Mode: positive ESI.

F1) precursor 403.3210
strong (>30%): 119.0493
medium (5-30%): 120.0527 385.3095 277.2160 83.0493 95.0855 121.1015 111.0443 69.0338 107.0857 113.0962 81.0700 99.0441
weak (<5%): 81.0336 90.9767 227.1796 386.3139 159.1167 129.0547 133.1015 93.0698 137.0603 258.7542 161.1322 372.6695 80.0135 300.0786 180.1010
Composition C26H43O3+; not identified further. Retention time: 4.2 min.
Peak formulas, by exact mass: m/z 69.0338 C4H5O+; m/z 81.0336 C5H5O+; m/z 81.0700 C6H9+; m/z 83.0493 C5H7O+; m/z 93.0698 C7H9+; m/z 95.0855 C7H11+; m/z 99.0441 C5H7O2+; m/z 107.0857 C8H11+; m/z 111.0443 C6H7O2+; m/z 113.0962 C7H13O+; m/z 119.0493 C8H7O+; m/z 121.1015 C9H13+; m/z 129.0547 C6H9O3+; m/z 133.1015 C10H13+; m/z 137.0603 C8H9O2+; m/z 159.1167 C12H15+; m/z 227.1796 C17H23+; m/z 277.2160 C18H29O2+; m/z 385.3095 C26H41O2+

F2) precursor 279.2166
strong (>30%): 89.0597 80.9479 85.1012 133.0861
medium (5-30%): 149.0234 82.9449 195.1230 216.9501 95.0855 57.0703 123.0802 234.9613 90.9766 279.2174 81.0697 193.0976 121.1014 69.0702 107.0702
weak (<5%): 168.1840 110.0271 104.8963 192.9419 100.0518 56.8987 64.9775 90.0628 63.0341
Ion C14H31O5+, likely [M+H]+ of C14H30O5; structure open. Likely class: Organooxygen compounds. Retention time: 4.0 min.
Ranked candidates for C14H30O5 [M+H]+: 2-[2-[2-(2-hexoxyethoxy)ethoxy]ethoxy]ethanol, CCCCCCOCCOCCOCCOCCO (in silico) (8%); 2-[2-[2-[2-(4-methylpentoxy)ethoxy]ethoxy]ethoxy]ethanol, CC(C)CCCOCCOCCOCCOCCO (8%); 2-[2-[2-[2-(3-methylpentoxy)ethoxy]ethoxy]ethoxy]ethanol, CCC(C)CCOCCOCCOCCOCCO (3%); something else (81%)
Peak formulas, by exact mass: m/z 57.0703 C4H9+; m/z 69.0702 C5H9+; m/z 81.0697 C6H9+; m/z 85.1012 C6H13+; m/z 89.0597 C4H9O2+; m/z 95.0855 C7H11+; m/z 107.0702 C4H11O3+; m/z 121.1014 C9H13+; m/z 123.0802 C8H11O+; m/z 133.0861 C6H13O3+; m/z 195.1230 C8H19O5+; m/z 279.2174 C14H31O5+ precursor

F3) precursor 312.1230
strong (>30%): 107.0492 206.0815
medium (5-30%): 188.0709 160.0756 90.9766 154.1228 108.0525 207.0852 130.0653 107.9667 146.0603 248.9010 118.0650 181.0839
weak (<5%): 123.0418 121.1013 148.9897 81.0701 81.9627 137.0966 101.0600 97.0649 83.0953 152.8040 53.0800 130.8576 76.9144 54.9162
Ion C18H18NO4+, likely [M+H]+ of C18H17NO4; structure open. Likely class: Indoles and derivatives. Retention time: 3.7 min.
Peak formulas, by exact mass: m/z 107.0492 C7H7O+; m/z 118.0650 C8H8N+; m/z 121.1013 C9H13+; m/z 130.0653 C9H8N+; m/z 146.0603 C9H8NO+; m/z 160.0756 C10H10NO+; m/z 188.0709 C11H10NO2+; m/z 206.0815 C11H12NO3+

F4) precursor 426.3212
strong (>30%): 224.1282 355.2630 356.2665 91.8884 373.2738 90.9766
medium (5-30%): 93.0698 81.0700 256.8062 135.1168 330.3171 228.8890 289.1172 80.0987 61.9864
Composition C24H44NO5+; not identified further. Retention time: 3.8 min.
Peak formulas, by exact mass: m/z 81.0700 C6H9+; m/z 93.0698 C7H9+; m/z 135.1168 C10H15+; m/z 224.1282 C12H18NO3+; m/z 355.2630 C24H35O2+; m/z 373.2738 C24H37O3+

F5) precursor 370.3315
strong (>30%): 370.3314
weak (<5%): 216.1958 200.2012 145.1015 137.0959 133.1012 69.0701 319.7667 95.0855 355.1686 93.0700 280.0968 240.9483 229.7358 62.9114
Composition C22H44NO3+; not identified further. Retention time: 3.7 min.
Peak formulas, by exact mass: m/z 69.0701 C5H9+; m/z 93.0700 C7H9+; m/z 95.0855 C7H11+; m/z 133.1012 C10H13+; m/z 137.0959 C9H13O+; m/z 145.1015 C11H13+; m/z 200.2012 C12H26NO+; m/z 216.1958 C12H26NO2+; m/z 370.3314 C22H44NO3+ precursor

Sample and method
Species: Homo sapiens
Acquired on: Q Exactive
Sample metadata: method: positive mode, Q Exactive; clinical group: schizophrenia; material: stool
Study: Schizophrenia and aging study
